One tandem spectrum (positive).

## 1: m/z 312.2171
93.0701:11[C7H9+] 109.0650:14[C7H9O+] 121.1013:11 123.0805:32 169.0860:30[C9H13O3+] 267.1599:11[C15H23O4+ (loss of C2H7N)] 276.1962:100[C17H26NO2+ (loss of 2 H2O)] 277.1437:17 294.2069:30[C17H28NO3+ (loss of H2O)] 312.2187:19[C17H30NO4+ (precursor)]
What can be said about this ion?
Composition C17H30NO4+; not identified further. Confidence 0.99. Eluted at 6.9 min.

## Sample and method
Organism or sample type: Pseudo-nitzschia cuspidata
Instrument: Q Exactive
Sample: treatment: jasmonic acid; method: Q Exactive
Title: 220420 PcuspJA EnvMetabOrbi
